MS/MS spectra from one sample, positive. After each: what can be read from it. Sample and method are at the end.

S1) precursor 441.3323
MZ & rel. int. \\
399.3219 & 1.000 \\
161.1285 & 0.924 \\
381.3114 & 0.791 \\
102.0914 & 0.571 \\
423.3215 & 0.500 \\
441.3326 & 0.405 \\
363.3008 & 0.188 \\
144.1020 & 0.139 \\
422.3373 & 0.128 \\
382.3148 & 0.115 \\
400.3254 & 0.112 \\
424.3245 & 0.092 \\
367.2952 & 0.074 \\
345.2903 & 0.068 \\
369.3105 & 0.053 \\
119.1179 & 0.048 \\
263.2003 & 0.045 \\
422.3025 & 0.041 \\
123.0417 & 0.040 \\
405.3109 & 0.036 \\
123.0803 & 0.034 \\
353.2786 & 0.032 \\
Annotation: Ion formula probably C24H45N2O5+. Estimated probability 0.65. Observed at 296 s.
Peak formulas, by exact mass: 102.0914 C5H12NO+ | 119.1179 C5H15N2O+ | 144.1020 C7H14NO2+ | 161.1285 C7H17N2O2+ | 263.2003 C17H27O2+ (C7H18N2O3 lost) | 345.2903 C22H37N2O+ (C2H8O4 lost) | 363.3008 C22H39N2O2+ (C2H6O3 lost) | 367.2952 C21H39N2O3+ (C3H6O2 lost) | 369.3105 C21H41N2O3+ (C3H4O2 lost) | 381.3114 C22H41N2O3+ (C2H4O2 lost) | 399.3219 C22H43N2O4+ (C2H2O lost) | 423.3215 C24H43N2O4+ (H2O lost) | 441.3326 C24H45N2O5+ precursor

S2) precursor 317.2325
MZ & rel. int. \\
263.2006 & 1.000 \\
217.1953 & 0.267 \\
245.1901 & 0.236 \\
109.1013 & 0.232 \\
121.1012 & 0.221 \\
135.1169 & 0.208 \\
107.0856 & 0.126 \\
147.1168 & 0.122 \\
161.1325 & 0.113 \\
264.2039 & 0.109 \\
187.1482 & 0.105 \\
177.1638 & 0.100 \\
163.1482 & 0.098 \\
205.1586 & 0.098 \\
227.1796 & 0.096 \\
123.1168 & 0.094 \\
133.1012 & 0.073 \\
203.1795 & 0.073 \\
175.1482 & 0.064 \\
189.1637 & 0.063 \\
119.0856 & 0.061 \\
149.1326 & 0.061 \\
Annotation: Ion C17H33O5+, likely [M+H]+ of C17H32O5; structure open. Estimated probability 0.99. Observed at 295 s.
Peak formulas, by exact mass: 107.0856 C8H11+ | 109.1013 C8H13+ | 119.0856 C9H11+ (C8H22O5 lost) | 121.1012 C9H13+ (C8H20O5 lost) | 123.1168 C9H15+ (C8H18O5 lost) | 133.1012 C10H13+ (C7H20O5 lost) | 135.1169 C10H15+ (C7H18O5 lost) | 147.1168 C11H15+ (C6H18O5 lost) | 149.1326 C11H17+ (C6H16O5 lost) | 161.1325 C12H17+ (C5H16O5 lost) | 163.1482 C12H19+ (C5H14O5 lost) | 187.1482 C14H19+ (C3H14O5 lost) | 189.1637 C14H21+ (C3H12O5 lost) | 203.1795 C15H23+ (C2H10O5 lost) | 205.1586 C14H21O+ (C3H12O4 lost) | 217.1953 C16H25+ (CH8O5 lost) | 227.1796 C17H23+ (H10O5 lost) | 245.1901 C17H25O+ (H8O4 lost) | 263.2006 C17H27O2+ (3 H2O lost)

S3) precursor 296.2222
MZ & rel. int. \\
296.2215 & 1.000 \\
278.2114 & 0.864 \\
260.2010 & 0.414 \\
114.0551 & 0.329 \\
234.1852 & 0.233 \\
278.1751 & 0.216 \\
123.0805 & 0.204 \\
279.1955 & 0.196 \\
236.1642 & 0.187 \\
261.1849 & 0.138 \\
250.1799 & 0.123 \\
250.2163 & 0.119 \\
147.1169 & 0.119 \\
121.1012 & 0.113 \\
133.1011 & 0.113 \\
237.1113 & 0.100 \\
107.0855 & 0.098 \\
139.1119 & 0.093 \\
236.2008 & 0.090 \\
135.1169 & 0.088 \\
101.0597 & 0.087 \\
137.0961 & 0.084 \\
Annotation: Composition C17H30NO3+; not identified further. Estimated probability 0.99. Observed at 289 s.
Peak formulas, by exact mass: 101.0597 C5H9O2+ (C12H21NO lost) | 107.0855 C8H11+ (C9H19NO3 lost) | 114.0551 C5H8NO2+ (C12H22O lost) | 121.1012 C9H13+ (C8H17NO3 lost) | 123.0805 C8H11O+ (C9H19NO2 lost) | 133.1011 C10H13+ (C7H17NO3 lost) | 135.1169 C10H15+ (C7H15NO3 lost) | 137.0961 C9H13O+ (C8H17NO2 lost) | 139.1119 C9H15O+ (C8H15NO2 lost) | 147.1169 C11H15+ (C6H15NO3 lost) | 234.1852 C15H24NO+ (C2H6O2 lost) | 236.1642 C14H22NO2+ (C3H8O lost) | 236.2008 C15H26NO+ (C2H4O2 lost) | 250.1799 C15H24NO2+ (C2H6O lost) | 250.2163 C16H28NO+ (CH2O2 lost) | 260.2010 C17H26NO+ (2 H2O lost) | 261.1849 C17H25O2+ (H2O + NH3 lost) | 278.2114 C17H28NO2+ (H2O lost) | 279.1955 C17H27O3+ (NH3 lost) | 296.2215 C17H30NO3+ precursor

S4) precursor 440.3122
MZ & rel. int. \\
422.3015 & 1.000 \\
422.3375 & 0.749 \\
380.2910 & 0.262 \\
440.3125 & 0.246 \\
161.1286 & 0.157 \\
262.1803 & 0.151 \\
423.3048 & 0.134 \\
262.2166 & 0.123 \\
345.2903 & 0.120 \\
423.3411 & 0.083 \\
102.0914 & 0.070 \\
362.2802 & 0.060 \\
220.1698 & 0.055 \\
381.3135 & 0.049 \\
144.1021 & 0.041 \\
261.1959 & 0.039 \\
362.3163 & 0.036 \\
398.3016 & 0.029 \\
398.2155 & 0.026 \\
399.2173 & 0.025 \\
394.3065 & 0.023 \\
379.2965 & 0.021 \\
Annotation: Composition C23H42N3O5+; not identified further. Estimated probability 0.93. Observed at 290 s.
Peak formulas, by exact mass: 102.0914 C5H12NO+ | 144.1021 C7H14NO2+ | 161.1286 C7H17N2O2+ | 220.1698 C14H22NO+ | 262.1803 C16H24NO2+ (C7H18N2O3 lost) | 262.2166 C17H28NO+ (C6H14N2O4 lost) | 345.2903 C22H37N2O+ (CH5NO4 lost) | 362.2802 C21H36N3O2+ (C2H6O3 lost) | 380.2910 C21H38N3O3+ (C2H4O2 lost) | 422.3015 C23H40N3O4+ (H2O lost) | 440.3125 C23H42N3O5+ precursor

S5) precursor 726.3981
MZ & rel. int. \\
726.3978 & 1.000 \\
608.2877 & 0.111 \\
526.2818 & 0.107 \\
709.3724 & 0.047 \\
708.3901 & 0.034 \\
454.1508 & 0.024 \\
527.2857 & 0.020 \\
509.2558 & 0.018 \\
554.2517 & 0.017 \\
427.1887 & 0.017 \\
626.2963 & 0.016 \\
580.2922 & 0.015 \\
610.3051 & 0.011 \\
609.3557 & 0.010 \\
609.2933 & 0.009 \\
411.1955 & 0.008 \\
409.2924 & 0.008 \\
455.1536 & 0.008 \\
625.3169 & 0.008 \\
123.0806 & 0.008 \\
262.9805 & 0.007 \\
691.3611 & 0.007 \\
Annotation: Formula only (level 4): ion C37H53FN7O7+; adduct uncertain. Observed at 288 s.
Peak formulas, by exact mass: 454.1508 C22H21FN5O5+ | 554.2517 C27H33FN7O5+ (C10H20O2 lost) | 608.2877 C32H39FN5O6+ (C5H14N2O lost) | 610.3051 C32H41FN5O6+ (C5H12N2O lost) | 626.2963 C32H41FN5O7+ (C5H12N2 lost) | 691.3611 C37H48FN6O6+ (H2O + NH3 lost) | 708.3901 C37H51FN7O6+ (H2O lost) | 709.3724 C37H50FN6O7+ (NH3 lost) | 726.3978 C37H53FN7O7+ precursor

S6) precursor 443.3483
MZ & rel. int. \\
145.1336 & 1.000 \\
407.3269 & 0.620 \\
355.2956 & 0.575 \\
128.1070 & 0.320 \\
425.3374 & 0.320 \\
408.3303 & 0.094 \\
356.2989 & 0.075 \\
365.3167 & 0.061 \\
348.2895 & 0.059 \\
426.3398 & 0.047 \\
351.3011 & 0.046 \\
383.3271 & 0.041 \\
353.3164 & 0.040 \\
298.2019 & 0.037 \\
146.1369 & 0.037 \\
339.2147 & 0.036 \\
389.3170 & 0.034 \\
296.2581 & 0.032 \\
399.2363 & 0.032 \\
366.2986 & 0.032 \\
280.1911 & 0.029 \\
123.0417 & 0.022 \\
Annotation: Composition C24H47N2O5+; not identified further. Estimated probability 0.90. Observed at 293 s.
Peak formulas, by exact mass: 128.1070 C7H14NO+ | 145.1336 C7H17N2O+ | 348.2895 C22H38NO2+ (C2H9NO3 lost) | 351.3011 C21H39N2O2+ (C3H8O3 lost) | 355.2956 C20H39N2O3+ (C4H8O2 lost) | 365.3167 C22H41N2O2+ (C2H6O3 lost) | 383.3271 C22H43N2O3+ (C2H4O2 lost) | 407.3269 C24H43N2O3+ (2 H2O lost) | 425.3374 C24H45N2O4+ (H2O lost)

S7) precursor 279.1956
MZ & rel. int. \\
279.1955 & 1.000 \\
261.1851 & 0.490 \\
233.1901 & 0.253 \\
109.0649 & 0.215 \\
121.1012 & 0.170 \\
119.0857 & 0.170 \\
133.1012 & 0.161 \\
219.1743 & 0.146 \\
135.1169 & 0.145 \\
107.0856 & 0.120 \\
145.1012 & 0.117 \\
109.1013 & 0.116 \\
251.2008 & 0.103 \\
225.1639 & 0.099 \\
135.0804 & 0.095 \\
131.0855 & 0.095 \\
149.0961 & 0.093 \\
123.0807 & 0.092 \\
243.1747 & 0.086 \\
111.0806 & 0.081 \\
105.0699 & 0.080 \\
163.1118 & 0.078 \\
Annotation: Composition C17H27O3+; not identified further. Estimated probability 1.00. Observed at 294 s.
Peak formulas, by exact mass: 105.0699 C8H9+ (C9H18O3 lost) | 107.0856 C8H11+ (C9H16O3 lost) | 109.0649 C7H9O+ (C10H18O2 lost) | 109.1013 C8H13+ (C9H14O3 lost) | 111.0806 C7H11O+ (C10H16O2 lost) | 119.0857 C9H11+ (C8H16O3 lost) | 121.1012 C9H13+ (C8H14O3 lost) | 123.0807 C8H11O+ (C9H16O2 lost) | 131.0855 C10H11+ (C7H16O3 lost) | 133.1012 C10H13+ (C7H14O3 lost) | 135.0804 C9H11O+ (C8H16O2 lost) | 135.1169 C10H15+ (C7H12O3 lost) | 145.1012 C11H13+ (C6H14O3 lost) | 149.0961 C10H13O+ (C7H14O2 lost) | 163.1118 C11H15O+ (C6H12O2 lost) | 219.1743 C15H23O+ (C2H4O2 lost) | 225.1639 C17H21+ (3 H2O lost) | 233.1901 C16H25O+ (CH2O2 lost) | 243.1747 C17H23O+ (2 H2O lost) | 251.2008 C16H27O2+ (CO lost) | 261.1851 C17H25O2+ (H2O lost) | 279.1955 C17H27O3+ precursor

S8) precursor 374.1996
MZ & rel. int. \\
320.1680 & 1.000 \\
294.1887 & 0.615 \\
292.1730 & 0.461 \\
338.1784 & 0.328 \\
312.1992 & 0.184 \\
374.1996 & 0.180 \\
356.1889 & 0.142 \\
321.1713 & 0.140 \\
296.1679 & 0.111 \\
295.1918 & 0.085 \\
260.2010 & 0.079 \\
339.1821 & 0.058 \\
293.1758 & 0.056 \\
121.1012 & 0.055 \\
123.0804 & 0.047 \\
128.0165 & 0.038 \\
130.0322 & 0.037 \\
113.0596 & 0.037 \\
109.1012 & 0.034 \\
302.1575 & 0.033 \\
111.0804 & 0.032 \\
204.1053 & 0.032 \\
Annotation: Ion C18H32NO5S+, likely [M+H]+ of C18H31NO5S; structure open. Estimated probability 0.92. Observed at 293 s.
Peak formulas, by exact mass: 121.1012 C9H13+ | 123.0804 C8H11O+ | 260.2010 C17H26NO+ (CH6O4S lost) | 292.1730 C17H26NOS+ (CH6O4 lost) | 294.1887 C17H28NOS+ (CH4O4 lost) | 296.1679 C16H26NO2S+ (C2H6O3 lost) | 312.1992 C17H30NO2S+ (CH2O3 lost) | 320.1680 C18H26NO2S+ (3 H2O lost) | 338.1784 C18H28NO3S+ (2 H2O lost) | 356.1889 C18H30NO4S+ (H2O lost) | 374.1996 C18H32NO5S+ precursor

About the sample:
Organism or sample type: Streptomyces sp.
Mass spectrometer: Q Exactive
Sample metadata: medium: ISP-2 agar; material: culture extract; extract: methanol; method: C18 reversed phase, positive mode DDA, Q Exactive; time: 14 days
Title: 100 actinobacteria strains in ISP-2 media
Tags: Streptomyces, Natural Products, Actinobacteria
Accession: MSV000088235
